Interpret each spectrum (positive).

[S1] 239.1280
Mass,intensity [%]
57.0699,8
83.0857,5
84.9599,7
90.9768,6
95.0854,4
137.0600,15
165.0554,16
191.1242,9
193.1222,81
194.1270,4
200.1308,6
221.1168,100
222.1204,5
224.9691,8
C13H19O4+; most likely C13H18O4 as [M+H]+. No structure assigned. RT = 805 s.
Assigned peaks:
  221.1168: C13H17O3+ loss of H2O
  193.1222: C12H17O2+ loss of CH2O2
  165.0554: C9H9O3+ loss of C4H10O
  137.0600: C8H9O2+ loss of C5H10O2
  95.0854: C7H11+ loss of C6H8O4
  83.0857: C6H11+ loss of C7H8O4
  57.0699: C4H9+ loss of C9H10O4

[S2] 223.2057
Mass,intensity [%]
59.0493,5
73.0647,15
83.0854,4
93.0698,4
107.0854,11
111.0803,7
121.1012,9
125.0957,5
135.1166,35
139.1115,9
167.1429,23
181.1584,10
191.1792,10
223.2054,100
The ion is C15H27O+. RT = 799 s.
Assigned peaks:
  223.2054: C15H27O+ precursor
  191.1792: C14H23+ loss of CH4O
  181.1584: C12H21O+ loss of C3H6
  167.1429: C11H19O+ loss of C4H8
  139.1115: C9H15O+ loss of C6H12
  135.1166: C10H15+ loss of C5H12O
  125.0957: C8H13O+ loss of C7H14
  121.1012: C9H13+ loss of C6H14O
  111.0803: C7H11O+ loss of C8H16
  107.0854: C8H11+ loss of C7H16O
  93.0698: C7H9+ loss of C8H18O
  83.0854: C6H11+ loss of C9H16O
  73.0647: C4H9O+ loss of C11H18
  59.0493: C3H7O+ loss of C12H20

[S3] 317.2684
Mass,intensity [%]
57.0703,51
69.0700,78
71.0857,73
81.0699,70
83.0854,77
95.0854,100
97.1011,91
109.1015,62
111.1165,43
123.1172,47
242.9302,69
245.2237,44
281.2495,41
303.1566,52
The ion is C18H37O4+. Class: Fatty Acyls. RT = 869 s.
Assigned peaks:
  123.1172: C9H15+ loss of C9H22O4
  111.1165: C8H15+
  109.1015: C8H13+
  97.1011: C7H13+
  95.0854: C7H11+
  83.0854: C6H11+
  81.0699: C6H9+
  71.0857: C5H11+
  69.0700: C5H9+
  57.0703: C4H9+

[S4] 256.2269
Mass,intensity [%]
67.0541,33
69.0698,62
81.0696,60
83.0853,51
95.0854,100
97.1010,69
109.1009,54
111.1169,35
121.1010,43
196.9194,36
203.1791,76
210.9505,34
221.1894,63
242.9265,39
The ion is C15H30NO2+. RT = 794 s.
Assigned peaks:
  221.1894: C15H25O+ loss of H2O + NH3
  203.1791: C15H23+ loss of 2 H2O + NH3
  121.1010: C9H13+ loss of C6H17NO2
  111.1169: C8H15+ loss of C7H15NO2
  109.1009: C8H13+ loss of C7H17NO2
  97.1010: C7H13+ loss of C8H17NO2
  95.0854: C7H11+ loss of C8H19NO2
  83.0853: C6H11+ loss of C9H19NO2
  81.0696: C6H9+ loss of C9H21NO2
  69.0698: C5H9+ loss of C10H21NO2
  67.0541: C5H7+ loss of C10H23NO2

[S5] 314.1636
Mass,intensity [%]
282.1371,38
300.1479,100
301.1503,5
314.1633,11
No annotation. RT = 698 s

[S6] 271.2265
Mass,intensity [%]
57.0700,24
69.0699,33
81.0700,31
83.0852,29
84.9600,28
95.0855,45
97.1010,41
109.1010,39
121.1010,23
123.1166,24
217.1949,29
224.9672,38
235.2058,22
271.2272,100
The ion is C16H31O3+. RT = 868 s.
Assigned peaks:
  271.2272: C16H31O3+ precursor
  235.2058: C16H27O+ loss of 2 H2O
  217.1949: C16H25+ loss of 3 H2O
  123.1166: C9H15+ loss of C7H16O3
  121.1010: C9H13+ loss of C7H18O3
  109.1010: C8H13+ loss of C8H18O3
  97.1010: C7H13+ loss of C9H18O3
  95.0855: C7H11+ loss of C9H20O3
  83.0852: C6H11+ loss of C10H20O3
  81.0700: C6H9+ loss of C10H22O3
  69.0699: C5H9+
  57.0700: C4H9+

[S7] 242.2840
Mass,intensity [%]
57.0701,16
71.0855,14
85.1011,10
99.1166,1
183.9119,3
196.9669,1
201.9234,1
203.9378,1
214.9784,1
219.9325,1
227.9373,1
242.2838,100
The ion is C16H36N+. RT = 859 s.
Assigned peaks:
  242.2838: C16H36N+ precursor
  85.1011: C6H13+ loss of C10H23N
  71.0855: C5H11+ loss of C11H25N
  57.0701: C4H9+ loss of C12H27N

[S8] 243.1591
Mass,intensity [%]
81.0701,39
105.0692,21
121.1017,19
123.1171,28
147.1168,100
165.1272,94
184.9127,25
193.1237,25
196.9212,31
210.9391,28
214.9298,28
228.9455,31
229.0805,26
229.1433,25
C13H23O4+; most likely C13H22O4 as [M+H]+. No structure assigned. RT = 694 s.
Assigned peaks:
  229.1433: C12H21O4+ loss of CH2
  165.1272: C11H17O+ loss of C2H6O3
  147.1168: C11H15+ loss of C2H8O4
  123.1171: C9H15+ loss of C4H8O4
  121.1017: C9H13+ loss of C4H10O4
  105.0692: C8H9+ loss of C5H14O4
  81.0701: C6H9+ loss of C7H14O4

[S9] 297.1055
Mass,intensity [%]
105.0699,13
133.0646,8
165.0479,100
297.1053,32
Best ion formula, uncertain: C17H17N2OS+. RT = 697 s.
Assigned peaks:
  297.1053: C17H17N2OS+ precursor
  165.0479: C8H9N2S+ loss of C9H8O
  133.0646: C9H9O+ loss of C8H8N2S
  105.0699: C8H9+ loss of C9H8N2OS

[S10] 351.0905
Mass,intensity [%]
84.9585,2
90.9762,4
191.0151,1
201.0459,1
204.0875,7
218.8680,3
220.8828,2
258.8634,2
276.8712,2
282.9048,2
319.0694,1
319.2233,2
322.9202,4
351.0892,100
No confident match or formula. RT = 855 s

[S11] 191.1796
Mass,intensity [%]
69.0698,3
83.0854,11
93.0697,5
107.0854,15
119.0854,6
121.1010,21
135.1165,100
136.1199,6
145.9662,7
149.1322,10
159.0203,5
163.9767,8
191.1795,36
The ion is C14H23+. RT = 799 s.
Ranked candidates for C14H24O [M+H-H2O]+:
  CC(C)=CC1(O)C2(C)CCC(C2)C1(C)C (0.04)
  2-methyl-4-(2,6,6-trimethylcyclohexen-1-yl)but-3-en-2-ol, CC1=C(C=CC(C)(C)O)C(C)(C)CCC1 (0.04)
  1,2,3,3,5,6-hexamethylbicyclo[2.2.2]oct-5-en-2-ol, CC1=C(C)C2(C)CCC1C(C)(C)C2(C)O (0.03)
  none of these (0.89)
Assigned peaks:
  191.1795: C14H23+ precursor
  149.1322: C11H17+ loss of C3H6
  135.1165: C10H15+ loss of C4H8
  121.1010: C9H13+ loss of C5H10
  119.0854: C9H11+ loss of C5H12
  107.0854: C8H11+ loss of C6H12
  93.0697: C7H9+ loss of C7H14
  83.0854: C6H11+ loss of C8H12

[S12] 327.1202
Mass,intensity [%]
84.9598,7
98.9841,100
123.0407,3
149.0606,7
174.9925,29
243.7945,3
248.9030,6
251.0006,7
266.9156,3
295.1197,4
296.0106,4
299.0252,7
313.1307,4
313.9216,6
The ion is C14H24KO6+. Another ion of the same compound would help confirm this. RT = 771 s.
Assigned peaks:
  98.9841: C2H4KO2+

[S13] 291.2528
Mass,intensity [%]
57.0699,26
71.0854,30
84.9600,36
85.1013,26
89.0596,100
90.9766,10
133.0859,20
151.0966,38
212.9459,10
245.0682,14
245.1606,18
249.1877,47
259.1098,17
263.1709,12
C16H35O4+; most likely C16H34O4 as [M+H]+. No structure assigned. RT = 890 s.
Ranked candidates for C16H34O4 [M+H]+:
  2-[2-(2-decoxyethoxy)ethoxy]ethanol, CCCCCCCCCCOCCOCCOCCO (0.48)
  none of these (0.52)
Assigned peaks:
  151.0966: C6H15O4+ loss of C10H20
  85.1013: C6H13+
  71.0854: C5H11+
  57.0699: C4H9+

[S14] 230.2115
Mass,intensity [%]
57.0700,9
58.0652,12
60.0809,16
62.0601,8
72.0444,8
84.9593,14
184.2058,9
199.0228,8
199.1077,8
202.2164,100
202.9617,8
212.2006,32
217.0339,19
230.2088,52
The ion is C13H28NO2+. RT = 819 s.
Assigned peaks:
  230.2088: C13H28NO2+ precursor
  212.2006: C13H26NO+ loss of H2O
  202.2164: C12H28NO+ loss of CO
  184.2058: C12H26N+ loss of CH2O2
  72.0444: C3H6NO+ loss of C10H22O
  62.0601: C2H8NO+ loss of C11H20O
  60.0809: C3H10N+ loss of C10H18O2
  58.0652: C3H8N+ loss of C10H20O2
  57.0700: C4H9+ loss of C9H19NO2

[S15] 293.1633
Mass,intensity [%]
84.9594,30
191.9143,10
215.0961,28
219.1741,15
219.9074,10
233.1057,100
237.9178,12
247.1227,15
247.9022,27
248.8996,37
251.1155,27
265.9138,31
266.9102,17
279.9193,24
No annotation. RT = 797 s

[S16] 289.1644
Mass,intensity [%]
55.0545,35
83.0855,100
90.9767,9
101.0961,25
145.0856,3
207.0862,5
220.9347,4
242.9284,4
C14H25O6+; most likely C14H24O6 as [M+H]+. No structure assigned. Class: Organic carbonic acids and derivatives. RT = 769 s.
Ranked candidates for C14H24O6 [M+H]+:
  1,3,10,12-tetraoxacyclooctadecane-2,11-dione, O=C1OCCCCCCOC(=O)OCCCCCCO1 (0.46)
  none of these (0.54)
Assigned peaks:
  207.0862: C8H15O6+ loss of C6H10
  101.0961: C6H13O+ loss of C8H12O5
  83.0855: C6H11+
  55.0545: C4H7+

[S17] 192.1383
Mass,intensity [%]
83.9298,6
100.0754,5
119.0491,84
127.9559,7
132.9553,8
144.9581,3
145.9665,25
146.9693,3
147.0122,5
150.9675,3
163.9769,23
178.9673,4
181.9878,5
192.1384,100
The ion is C12H18NO+. RT = 669 s.
Assigned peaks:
  192.1384: C12H18NO+ precursor
  119.0491: C8H7O+ loss of C4H11N
  100.0754: C5H10NO+ loss of C7H8

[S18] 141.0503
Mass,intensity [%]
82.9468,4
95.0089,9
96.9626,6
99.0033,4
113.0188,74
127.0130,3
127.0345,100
Unknown. RT = 879 s

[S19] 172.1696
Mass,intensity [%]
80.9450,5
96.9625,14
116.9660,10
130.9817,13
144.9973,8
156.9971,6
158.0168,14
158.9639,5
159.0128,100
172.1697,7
No confident match or formula. RT = 724 s

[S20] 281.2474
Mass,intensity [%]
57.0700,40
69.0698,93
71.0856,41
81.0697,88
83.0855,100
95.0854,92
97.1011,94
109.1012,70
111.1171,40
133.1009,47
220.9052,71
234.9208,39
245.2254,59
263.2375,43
The ion is C18H33O2+. RT = 868 s.
Assigned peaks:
  263.2375: C18H31O+ loss of H2O
  245.2254: C18H29+ loss of 2 H2O
  133.1009: C10H13+ loss of C8H20O2
  111.1171: C8H15+ loss of C10H18O2
  109.1012: C8H13+ loss of C10H20O2
  97.1011: C7H13+ loss of C11H20O2
  95.0854: C7H11+ loss of C11H22O2
  83.0855: C6H11+ loss of C12H22O2
  81.0697: C6H9+
  71.0856: C5H11+
  69.0698: C5H9+
  57.0700: C4H9+

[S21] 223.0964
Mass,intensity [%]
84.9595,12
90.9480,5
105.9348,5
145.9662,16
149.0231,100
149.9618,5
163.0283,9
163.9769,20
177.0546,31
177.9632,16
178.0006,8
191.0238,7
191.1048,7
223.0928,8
C12H15O4+; most likely C12H14O4 as [M+H]+. No structure assigned. RT = 682 s.
Ranked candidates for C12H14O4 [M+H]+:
  Diethyl phthalate, CCOC(=O)c1ccccc1C(=O)OCC (0.35)
  Monobutyl phthalate, CCCCOC(=O)c1ccccc1C(=O)O (0.04)
  none of these (0.61)
Assigned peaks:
  177.0546: C10H9O3+ loss of C2H6O
  149.0231: C8H5O3+ loss of C4H10O

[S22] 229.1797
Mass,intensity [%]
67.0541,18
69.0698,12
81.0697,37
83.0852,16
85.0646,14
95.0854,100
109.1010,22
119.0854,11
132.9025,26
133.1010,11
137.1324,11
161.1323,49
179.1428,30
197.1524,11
C13H25O3+; most likely C13H24O3 as [M+H]+. No structure assigned. RT = 654 s.
Assigned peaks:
  197.1524: C12H21O2+ loss of CH4O
  179.1428: C12H19O+ loss of CH6O2
  161.1323: C12H17+ loss of CH8O3
  137.1324: C10H17+ loss of C3H8O3
  133.1010: C10H13+ loss of C3H12O3
  119.0854: C9H11+ loss of C4H14O3
  109.1010: C8H13+ loss of C5H12O3
  95.0854: C7H11+ loss of C6H14O3
  85.0646: C5H9O+ loss of C8H16O2
  83.0852: C6H11+ loss of C7H14O3
  81.0697: C6H9+ loss of C7H16O3
  69.0698: C5H9+ loss of C8H16O3
  67.0541: C5H7+ loss of C8H18O3

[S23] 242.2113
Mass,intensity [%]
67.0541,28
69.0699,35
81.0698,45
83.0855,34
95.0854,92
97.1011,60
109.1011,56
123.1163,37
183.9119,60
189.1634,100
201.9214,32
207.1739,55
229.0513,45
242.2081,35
The ion is C14H28NO2+. RT = 754 s.
Assigned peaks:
  207.1739: C14H23O+ loss of H2O + NH3
  189.1634: C14H21+ loss of 2 H2O + NH3
  123.1163: C9H15+ loss of C5H13NO2
  109.1011: C8H13+ loss of C6H15NO2
  97.1011: C7H13+ loss of C7H15NO2
  95.0854: C7H11+ loss of C7H17NO2
  83.0855: C6H11+ loss of C8H17NO2
  81.0698: C6H9+ loss of C8H19NO2
  69.0699: C5H9+ loss of C9H19NO2
  67.0541: C5H7+ loss of C9H21NO2

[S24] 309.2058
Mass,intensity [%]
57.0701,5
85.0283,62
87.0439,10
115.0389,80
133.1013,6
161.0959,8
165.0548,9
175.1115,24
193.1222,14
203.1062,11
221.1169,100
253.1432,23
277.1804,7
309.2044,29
The ion is C18H29O4+. RT = 815 s.
Assigned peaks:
  309.2044: C18H29O4+ precursor
  277.1804: C17H25O3+ loss of CH4O
  253.1432: C14H21O4+ loss of C4H8
  221.1169: C13H17O3+ loss of C5H12O
  193.1222: C12H17O2+ loss of C6H12O2
  175.1115: C12H15O+ loss of C6H14O3
  165.0548: C9H9O3+ loss of C9H20O
  161.0959: C11H13O+ loss of C7H16O3
  133.1013: C10H13+ loss of C8H16O4
  115.0389: C5H7O3+ loss of C13H22O
  87.0439: C4H7O2+
  85.0283: C4H5O2+
  57.0701: C4H9+

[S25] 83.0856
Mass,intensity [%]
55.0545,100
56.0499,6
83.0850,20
The ion is C6H11+. RT = 826 s.
Assigned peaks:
  83.0850: C6H11+ precursor
  55.0545: C4H7+ loss of C2H4

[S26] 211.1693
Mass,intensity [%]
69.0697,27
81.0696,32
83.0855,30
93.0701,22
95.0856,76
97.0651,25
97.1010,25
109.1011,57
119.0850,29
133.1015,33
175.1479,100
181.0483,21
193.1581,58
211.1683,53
The ion is C13H23O2+. RT = 709 s.
Assigned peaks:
  211.1683: C13H23O2+ precursor
  193.1581: C13H21O+ loss of H2O
  175.1479: C13H19+ loss of 2 H2O
  133.1015: C10H13+ loss of C3H10O2
  109.1011: C8H13+ loss of C5H10O2
  97.1010: C7H13+ loss of C6H10O2
  97.0651: C6H9O+ loss of C7H14O
  95.0856: C7H11+ loss of C6H12O2
  93.0701: C7H9+ loss of C6H14O2
  83.0855: C6H11+ loss of C7H12O2
  81.0696: C6H9+ loss of C7H14O2
  69.0697: C5H9+ loss of C8H14O2

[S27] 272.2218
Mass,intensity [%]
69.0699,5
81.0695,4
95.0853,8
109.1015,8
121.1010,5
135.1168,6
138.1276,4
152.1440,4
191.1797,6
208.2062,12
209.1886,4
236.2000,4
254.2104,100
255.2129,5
C15H30NO3+; most likely C15H29NO3 as [M+H]+. No structure assigned. RT = 784 s.
Ranked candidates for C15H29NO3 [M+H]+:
  15-amino-15-oxopentadecanoic acid, NC(=O)CCCCCCCCCCCCCC(=O)O (in silico) (0.16)
  none of these (0.84)
Assigned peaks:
  254.2104: C15H28NO2+ loss of H2O
  236.2000: C15H26NO+ loss of 2 H2O
  208.2062: C14H26N+ loss of CH2O2 + H2O
  191.1797: C14H23+ loss of CH7NO3
  152.1440: C10H18N+ loss of C5H12O3
  138.1276: C9H16N+ loss of C6H14O3
  135.1168: C10H15+ loss of C5H15NO3
  121.1010: C9H13+ loss of C6H17NO3
  109.1015: C8H13+ loss of C7H17NO3
  95.0853: C7H11+ loss of C8H19NO3
  81.0695: C6H9+ loss of C9H21NO3
  69.0699: C5H9+

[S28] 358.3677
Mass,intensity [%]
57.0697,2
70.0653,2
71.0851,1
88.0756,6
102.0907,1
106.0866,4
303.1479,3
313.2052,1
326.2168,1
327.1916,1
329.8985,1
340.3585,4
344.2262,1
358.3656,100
The ion is C22H48NO2+. RT = 888 s.
Assigned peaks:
  358.3656: C22H48NO2+ precursor
  71.0851: C5H11+
  57.0697: C4H9+

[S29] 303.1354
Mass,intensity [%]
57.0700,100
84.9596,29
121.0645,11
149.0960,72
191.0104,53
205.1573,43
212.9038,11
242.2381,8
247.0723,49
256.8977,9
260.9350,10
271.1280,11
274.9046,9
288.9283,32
C14H24O5P+; most likely C14H23O5P as [M+H]+. No structure assigned. Class: Organic phosphoric acids and derivatives. RT = 752 s.
Ranked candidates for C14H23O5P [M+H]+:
  (3,5-ditert-butyl-4-hydroxyphenyl) dihydrogen phosphate, CC(C)(C)c1cc(OP(=O)(O)O)cc(C(C)(C)C)c1O (0.14)
  CC(C)(C)c1cc(OP(=O)(O)O)c(C(C)(C)C)cc1O (in silico) (0.04)
  (2,6-ditert-butyl-4-hydroxyphenyl) dihydrogen phosphate, CC(C)(C)c1cc(O)cc(C(C)(C)C)c1OP(=O)(O)O (0.04)
  none of these (0.78)
Assigned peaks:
  247.0723: C10H16O5P+ loss of C4H8
  191.0104: C6H8O5P+ loss of C8H16
  149.0960: C10H13O+ loss of C4H11O4P
  121.0645: C8H9O+ loss of C6H15O4P
  57.0700: C4H9+

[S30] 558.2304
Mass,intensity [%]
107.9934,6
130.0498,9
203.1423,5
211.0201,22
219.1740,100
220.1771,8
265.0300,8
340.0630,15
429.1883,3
C25H40N3O7S2+; most likely C25H39N3O7S2 as [M+H]+. No structure assigned. RT = 764 s.
Ranked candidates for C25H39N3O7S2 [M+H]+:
  CC(C)(C)c1cc(CSSCC(NC(=O)CCC(N)C(=O)O)C(=O)NCC(=O)O)cc(C(C)(C)C)c1O (in silico) (0.20)
  none of these (0.80)
Assigned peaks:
  340.0630: C10H18N3O6S2+
  219.1740: C15H23O+
  203.1423: C14H19O+
  130.0498: C5H8NO3+

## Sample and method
Source: Mus musculus
Mass spectrometer: Q Exactive HF
This injection: material: pancreatic islets
Title: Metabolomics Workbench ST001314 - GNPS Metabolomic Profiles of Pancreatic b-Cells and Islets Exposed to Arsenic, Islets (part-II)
